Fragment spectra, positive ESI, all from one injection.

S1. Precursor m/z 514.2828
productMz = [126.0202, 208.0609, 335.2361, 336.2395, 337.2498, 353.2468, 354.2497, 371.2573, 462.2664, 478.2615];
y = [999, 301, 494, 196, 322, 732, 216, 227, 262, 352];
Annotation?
Level 3: related to the [M+H-H2O]+ ion of taurohyocholic acid, CC(CCC(=O)NCCS(=O)(=O)O)C1CCC2C3C(O)C(O)C4CC(O)CCC4(C)C3CCC12C, with +O (+15.9949 Da). That gives C26H44NO7S+. The scaffold is a hypothesis. Eluted at 227 s.
Annotated peaks: 371.2573 C21H39O3S+; 353.2468 C21H37O2S+; 337.2498 C24H33O+; 208.0609 C7H14NO4S+; 126.0202 C2H8NO3S+

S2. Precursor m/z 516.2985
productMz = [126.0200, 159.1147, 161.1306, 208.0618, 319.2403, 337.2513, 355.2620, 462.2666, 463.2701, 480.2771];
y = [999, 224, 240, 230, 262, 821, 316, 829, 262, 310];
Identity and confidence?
Likely formula C26H45NO7S ([M+H]+, ion C26H46NO7S+). Likely class: Steroids and steroid derivatives. Eluted at 231 s.
Possible structures for C26H45NO7S [M+H]+ (probability): taurohyocholic acid, CC(CCC(=O)NCCS(=O)(=O)O)C1CCC2C3C(O)C(O)C4CC(O)CCC4(C)C3CCC12C 30%; CC(CCC(=O)NCCS(=O)(=O)O)C1CCC2C3(O)CCC4CC(O)CCC4(C)C3CC(O)C12C 5%; CC(CCC(=O)NCCS(=O)(=O)O)C1CCC2C3CC(O)C4CC(O)CCC4(C)C3CC(O)C12C 3%; other 62%
Annotated peaks: 208.0618 C7H14NO4S+; 161.1306 C12H17+; 159.1147 C12H15+; 126.0200 C2H8NO3S+

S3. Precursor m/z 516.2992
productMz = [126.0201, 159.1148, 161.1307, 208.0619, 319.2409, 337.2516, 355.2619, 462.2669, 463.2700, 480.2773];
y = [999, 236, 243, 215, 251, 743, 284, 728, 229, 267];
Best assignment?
Likely formula C26H45NO7S ([M+H]+, ion C26H46NO7S+). Likely class: Steroids and steroid derivatives. Eluted at 232 s.
Possible structures for C26H45NO7S [M+H]+ (probability): taurohyocholic acid, CC(CCC(=O)NCCS(=O)(=O)O)C1CCC2C3C(O)C(O)C4CC(O)CCC4(C)C3CCC12C 30%; CC(CCC(=O)NCCS(=O)(=O)O)C1CCC2C3(O)CCC4CC(O)CCC4(C)C3CC(O)C12C 5%; CC(CCC(=O)NCCS(=O)(=O)O)C1CCC2C3CC(O)C4CC(O)CCC4(C)C3CC(O)C12C 3%; other 62%
Annotated peaks: 208.0619 C7H14NO4S+; 161.1307 C12H17+; 159.1148 C12H15+; 126.0201 C2H8NO3S+

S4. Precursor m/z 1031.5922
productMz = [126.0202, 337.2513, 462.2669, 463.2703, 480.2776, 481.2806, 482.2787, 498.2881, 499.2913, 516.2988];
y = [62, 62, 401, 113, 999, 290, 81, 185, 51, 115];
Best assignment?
Ion formula C52H91N2O14S2+; adduct and structure open. Eluted at 232 s.
Possible structures for C26H45NO7S [2M+H]+ (probability): taurohyocholic acid, CC(CCC(=O)NCCS(=O)(=O)O)C1CCC2C3C(O)C(O)C4CC(O)CCC4(C)C3CCC12C 30%; other 70%
Annotated peaks: 482.2787 C36H36N+; 126.0202 C2H8NO3S+

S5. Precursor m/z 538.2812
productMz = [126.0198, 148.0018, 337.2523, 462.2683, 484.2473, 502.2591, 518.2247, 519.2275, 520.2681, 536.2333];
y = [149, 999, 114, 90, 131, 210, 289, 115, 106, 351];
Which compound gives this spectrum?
Likely formula C26H45NO7S ([M+Na]+, ion C26H45NNaO7S+). Eluted at 235 s.
Possible structures for C26H45NO7S [M+Na]+ (probability): taurohyocholic acid, CC(CCC(=O)NCCS(=O)(=O)O)C1CCC2C3C(O)C(O)C4CC(O)CCC4(C)C3CCC12C 30%; CC(CCC(=O)NCCS(=O)(=O)O)C1CCC2C3C(O)CC4CC(O)CCC4(C)C3C(O)CC12C 4%; CC(CCC(=O)NCCS(=O)(=O)O)C1CCC2C3CC(O)C4CC(O)CCC4(C)C3CC(O)C12C 4%; other 62%
Annotated peaks: 520.2681 C26H43NNaO6S+ (loss of H2O); 126.0198 C2H8NO3S+

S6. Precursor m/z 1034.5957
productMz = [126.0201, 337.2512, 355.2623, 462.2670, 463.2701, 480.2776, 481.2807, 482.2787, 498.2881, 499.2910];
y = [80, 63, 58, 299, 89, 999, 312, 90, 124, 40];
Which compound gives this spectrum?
Unassigned. Eluted at 237 s.

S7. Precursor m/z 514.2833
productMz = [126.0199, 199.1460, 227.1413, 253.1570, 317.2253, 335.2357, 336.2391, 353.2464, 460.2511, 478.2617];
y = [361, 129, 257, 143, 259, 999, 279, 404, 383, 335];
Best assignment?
Ion formula C26H44NO7S+; adduct and structure open. Eluted at 243 s.
Annotated peaks: 253.1570 C18H21O+; 227.1413 C16H19O+; 199.1460 C15H19+; 126.0199 C2H8NO3S+

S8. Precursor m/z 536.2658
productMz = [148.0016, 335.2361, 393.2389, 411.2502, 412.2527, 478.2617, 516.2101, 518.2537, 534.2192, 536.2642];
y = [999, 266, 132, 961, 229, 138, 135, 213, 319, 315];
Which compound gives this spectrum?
Likely formula C26H43NO7S ([M+Na]+, ion C26H43NNaO7S+). Likely class: Steroids and steroid derivatives. Eluted at 244 s.
Possible structures for C26H43NO7S [M+Na]+ (probability): 7-oxo-taurodeoxycholate, CC(CCC(=O)NCCS(=O)(=O)O)C1CCC2C3C(=O)CC4CC(O)CCC4(C)C3CC(O)C12C 43%; other 57%

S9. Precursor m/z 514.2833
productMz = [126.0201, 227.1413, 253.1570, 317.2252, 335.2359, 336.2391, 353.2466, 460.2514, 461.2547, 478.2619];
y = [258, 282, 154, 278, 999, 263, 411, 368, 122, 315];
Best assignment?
Ion formula C26H44NO7S+; adduct and structure open. Likely class: Steroids and steroid derivatives. Eluted at 245 s.
Annotated peaks: 253.1570 C18H21O+; 227.1413 C16H19O+; 126.0201 C2H8NO3S+

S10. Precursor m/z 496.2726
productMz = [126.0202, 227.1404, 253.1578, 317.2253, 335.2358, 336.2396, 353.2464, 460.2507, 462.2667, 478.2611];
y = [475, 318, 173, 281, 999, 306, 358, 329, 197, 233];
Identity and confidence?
Ion formula C26H42NO6S+; adduct and structure open. Likely class: Steroids and steroid derivatives. Eluted at 245 s.
Annotated peaks: 478.2611 C26H40NO5S+ (loss of H2O); 227.1404 C16H19O+; 126.0202 C2H8NO3S+

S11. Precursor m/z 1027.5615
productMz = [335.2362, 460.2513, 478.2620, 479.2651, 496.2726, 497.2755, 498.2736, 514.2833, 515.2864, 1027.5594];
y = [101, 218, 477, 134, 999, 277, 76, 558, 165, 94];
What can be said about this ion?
Ion formula C52H87N2O14S2+; adduct and structure open. Likely class: Steroids and steroid derivatives. Eluted at 245 s.

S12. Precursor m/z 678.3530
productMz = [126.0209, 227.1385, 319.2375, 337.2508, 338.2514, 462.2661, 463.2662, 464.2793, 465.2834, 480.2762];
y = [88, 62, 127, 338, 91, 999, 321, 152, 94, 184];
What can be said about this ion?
Likely formula C32H55NO12S ([M+H]+, ion C32H56NO12S+). Likely class: Steroids and steroid derivatives. Eluted at 250 s.
Possible structures for C32H55NO12S [M+H]+ (probability): CC(CCC(=O)NCCS(=O)(=O)O)C1CCC2C3C(O)CC4CC(OC5OC(CO)C(O)C(O)C5O)CCC4(C)C3CC(O)C12C 43%; other 57%
Annotated peaks: 462.2661 C22H40NO9+; 319.2375 C24H31+; 126.0209 C2H8NO3S+

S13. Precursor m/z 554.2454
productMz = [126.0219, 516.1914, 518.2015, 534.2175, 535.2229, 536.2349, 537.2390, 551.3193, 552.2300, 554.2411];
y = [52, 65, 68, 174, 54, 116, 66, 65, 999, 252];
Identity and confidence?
No annotation. Eluted at 257 s.

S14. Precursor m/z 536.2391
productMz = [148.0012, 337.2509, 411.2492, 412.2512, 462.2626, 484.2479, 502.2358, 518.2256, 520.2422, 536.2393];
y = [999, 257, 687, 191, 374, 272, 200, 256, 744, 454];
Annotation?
No confident match or formula. Eluted at 257 s.

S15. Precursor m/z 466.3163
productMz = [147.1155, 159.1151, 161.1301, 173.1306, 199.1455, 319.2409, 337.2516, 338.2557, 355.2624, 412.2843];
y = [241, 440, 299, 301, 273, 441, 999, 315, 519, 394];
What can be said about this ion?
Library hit: glycohyocholic acid; C26H43NO6; [M+H]+; CC(CCC(=O)NCC(=O)O)C1CCC2C3C(O)C(O)C4CC(O)CCC4(C)C3CCC12C. Class: Steroids and steroid derivatives. Eluted at 266 s.
Annotated peaks: 355.2624 C24H35O2+; 337.2516 C24H33O+; 319.2409 C24H31+; 199.1455 C15H19+; 173.1306 C13H17+; 161.1301 C12H17+; 159.1151 C12H15+; 147.1155 C11H15+

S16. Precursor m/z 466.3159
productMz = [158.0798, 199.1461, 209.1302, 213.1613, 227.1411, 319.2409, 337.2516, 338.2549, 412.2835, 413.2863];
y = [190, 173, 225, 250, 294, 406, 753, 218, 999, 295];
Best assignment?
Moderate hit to glycocholic acid, C1CC2(C)C(CC1O)CC(O)C1C2CC(O)C2(C)C(C(C)CCC(O)=NCC(=O)O)CCC12; C26H43NO6 as [M+H]+. The formula is firmer than the structure. Could also be glycohyocholic acid (CC(CCC(=O)NCC(=O)O)C1CCC2C3C(O)C(O)C4CC(O)CCC4(C)C3CCC12C). Eluted at 286 s.
Annotated peaks: 412.2835 C26H38NO3+ (loss of 3 H2O); 337.2516 C24H33O+; 319.2409 C24H31+; 227.1411 C16H19O+; 213.1613 C16H21+; 209.1302 C16H17+; 199.1461 C15H19+; 158.0798 C7H12NO3+

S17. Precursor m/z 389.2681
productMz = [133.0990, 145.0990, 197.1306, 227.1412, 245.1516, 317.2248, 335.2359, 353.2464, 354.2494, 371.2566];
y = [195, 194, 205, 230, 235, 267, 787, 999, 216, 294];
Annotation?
Ion formula C24H37O4+; adduct and structure open. Likely class: Steroids and steroid derivatives. Eluted at 292 s.
Annotated peaks: 371.2566 C24H35O3+ (loss of H2O); 353.2464 C24H33O2+ (loss of 2 H2O); 335.2359 C24H31O+ (loss of 3 H2O); 317.2248 C24H29+ (loss of H8O4); 245.1516 C16H21O2+; 227.1412 C16H19O+; 197.1306 C15H17+; 145.0990 C11H13+; 133.0990 C10H13+

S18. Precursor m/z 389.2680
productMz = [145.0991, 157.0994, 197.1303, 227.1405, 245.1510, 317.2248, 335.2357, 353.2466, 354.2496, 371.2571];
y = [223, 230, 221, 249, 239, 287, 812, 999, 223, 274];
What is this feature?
Ion formula C24H37O4+; adduct and structure open. Eluted at 294 s.
Annotated peaks: 371.2571 C24H35O3+ (loss of H2O); 353.2466 C24H33O2+ (loss of 2 H2O); 335.2357 C24H31O+ (loss of 3 H2O); 317.2248 C24H29+ (loss of H8O4); 245.1510 C16H21O2+; 227.1405 C16H19O+; 197.1303 C15H17+; 157.0994 C12H13+; 145.0991 C11H13+

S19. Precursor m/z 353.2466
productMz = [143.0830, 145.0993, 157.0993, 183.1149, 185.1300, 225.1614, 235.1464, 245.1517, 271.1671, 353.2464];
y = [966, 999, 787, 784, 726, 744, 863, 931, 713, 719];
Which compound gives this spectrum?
Ion formula C24H33O2+; adduct and structure open. Likely class: Steroids and steroid derivatives. Possibly formed in the source. Eluted at 294 s.
Annotated peaks: 353.2464 C24H33O2+ (precursor); 271.1671 C18H23O2+ (loss of C6H10); 245.1517 C16H21O2+; 235.1464 C18H19+; 225.1614 C17H21+; 185.1300 C14H17+; 183.1149 C14H15+; 157.0993 C12H13+; 145.0993 C11H13+; 143.0830 C11H11+

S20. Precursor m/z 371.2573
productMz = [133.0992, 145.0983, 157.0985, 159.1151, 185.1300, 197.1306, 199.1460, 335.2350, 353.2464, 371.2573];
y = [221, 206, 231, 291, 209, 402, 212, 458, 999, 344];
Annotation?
Ion formula C24H35O3+; adduct and structure open. Likely class: Steroids and steroid derivatives. Possibly formed in the source. Eluted at 294 s.
Annotated peaks: 371.2573 C24H35O3+ (precursor); 353.2464 C24H33O2+ (loss of H2O); 335.2350 C24H31O+ (loss of 2 H2O); 199.1460 C15H19+; 197.1306 C15H17+; 185.1300 C14H17+; 159.1151 C12H15+; 157.0985 C12H13+; 133.0992 C10H13+

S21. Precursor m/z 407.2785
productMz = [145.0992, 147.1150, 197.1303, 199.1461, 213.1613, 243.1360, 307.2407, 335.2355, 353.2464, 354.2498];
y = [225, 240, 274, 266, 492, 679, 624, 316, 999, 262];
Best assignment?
Level 2: 3-alpha-7-beta-12-keto | C24H38O5 | [M+H]+ | CC(CCC(=O)O)C1CCC2C3C(O)CC4CC(O)CCC4(C)C3CC(=O)C12C. Eluted at 295 s.
Annotated peaks: 353.2464 C24H33O2+ (loss of 3 H2O); 335.2355 C24H31O+ (loss of H8O4); 307.2407 C23H31+; 213.1613 C16H21+; 199.1461 C15H19+; 197.1303 C15H17+; 147.1150 C11H15+; 145.0992 C11H13+

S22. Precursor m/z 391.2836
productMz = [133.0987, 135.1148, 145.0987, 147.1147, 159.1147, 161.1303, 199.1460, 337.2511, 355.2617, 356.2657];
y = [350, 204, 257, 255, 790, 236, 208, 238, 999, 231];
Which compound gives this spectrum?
Ion formula C24H39O4+; adduct and structure open. Likely class: Steroids and steroid derivatives. Eluted at 297 s.
Annotated peaks: 355.2617 C24H35O2+ (loss of 2 H2O); 337.2511 C24H33O+ (loss of 3 H2O); 199.1460 C15H19+; 161.1303 C12H17+; 159.1147 C12H15+; 147.1147 C11H15+; 145.0987 C11H13+; 135.1148 C10H15+; 133.0987 C10H13+

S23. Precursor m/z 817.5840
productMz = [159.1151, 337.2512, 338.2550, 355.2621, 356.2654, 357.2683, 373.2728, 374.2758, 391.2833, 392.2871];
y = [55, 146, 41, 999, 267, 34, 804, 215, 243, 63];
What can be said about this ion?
Ion formula C48H81O10+; adduct and structure open. Eluted at 297 s.
Possible structures for C24H40O5 [2M+H]+ (probability): cholic acid, CC(CCC(=O)O)C1CCC2C3C(O)CC4CC(O)CCC4(C)C3CC(O)C12C 30%; other 70%
Annotated peaks: 391.2833 C24H39O4+; 373.2728 C24H37O3+; 355.2621 C24H35O2+; 337.2512 C24H33O+; 159.1151 C12H15+

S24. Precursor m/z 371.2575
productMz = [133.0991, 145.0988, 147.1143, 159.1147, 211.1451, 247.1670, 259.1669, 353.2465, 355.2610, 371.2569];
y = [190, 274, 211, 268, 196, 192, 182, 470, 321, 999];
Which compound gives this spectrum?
Ion formula C24H35O3+; adduct and structure open. Possibly formed in the source. Eluted at 310 s.
Annotated peaks: 371.2569 C24H35O3+ (precursor); 353.2465 C24H33O2+ (loss of H2O); 259.1669 C17H23O2+; 247.1670 C16H23O2+; 211.1451 C16H19+; 159.1147 C12H15+; 147.1143 C11H15+; 145.0988 C11H13+; 133.0991 C10H13+

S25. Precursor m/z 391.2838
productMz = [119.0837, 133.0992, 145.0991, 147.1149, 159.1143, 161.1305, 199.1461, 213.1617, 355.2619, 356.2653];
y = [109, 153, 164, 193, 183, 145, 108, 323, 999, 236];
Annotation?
Neutral formula C24H40O5 ([M+H-H2O]+); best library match cholic acid, SMILES CC(CCC(=O)O)C1CCC2C3C(O)CC4CC(O)CCC4(C)C3CC(O)C12C. Eluted at 314 s.
Annotated peaks: 355.2619 C24H35O2+ (loss of 2 H2O); 213.1617 C16H21+; 199.1461 C15H19+; 161.1305 C12H17+; 159.1143 C12H15+; 147.1149 C11H15+; 145.0991 C11H13+; 133.0992 C10H13+; 119.0837 C9H11+

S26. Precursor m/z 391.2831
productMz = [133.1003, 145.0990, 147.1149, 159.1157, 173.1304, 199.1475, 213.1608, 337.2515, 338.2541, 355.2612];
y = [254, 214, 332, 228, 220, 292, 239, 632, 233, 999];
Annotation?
Ion formula C24H39O4+; adduct and structure open. Likely class: Steroids and steroid derivatives. Eluted at 336 s.
Annotated peaks: 355.2612 C24H35O2+ (loss of 2 H2O); 337.2515 C24H33O+ (loss of 3 H2O); 213.1608 C16H21+; 199.1475 C15H19+; 173.1304 C13H17+; 159.1157 C12H15+; 147.1149 C11H15+; 145.0990 C11H13+; 133.1003 C10H13+

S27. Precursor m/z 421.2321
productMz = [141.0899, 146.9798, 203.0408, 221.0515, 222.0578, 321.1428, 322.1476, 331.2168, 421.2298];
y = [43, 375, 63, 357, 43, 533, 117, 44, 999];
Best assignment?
Likely formula C18H39O7P ([M+Na]+, ion C18H39NaO7P+). Likely class: Organic phosphoric acids and derivatives. Eluted at 408 s.
Possible structures for C18H39O7P [M+Na]+ (probability): Tri(butoxyethyl)phosphate, CCCCOCCOP(=O)(OCCOCCCC)OCCOCCCC 17%; other 83%
Annotated peaks: 421.2298 C18H39NaO7P+ (precursor); 321.1428 C12H27NaO6P+; 221.0515 C6H15NaO5P+; 203.0408 C6H13NaO4P+; 146.9798 C2H5NaO4P+; 141.0899 C8H13O2+

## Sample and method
Organism or sample type: Mus musculus
Acquired on: impact
Sample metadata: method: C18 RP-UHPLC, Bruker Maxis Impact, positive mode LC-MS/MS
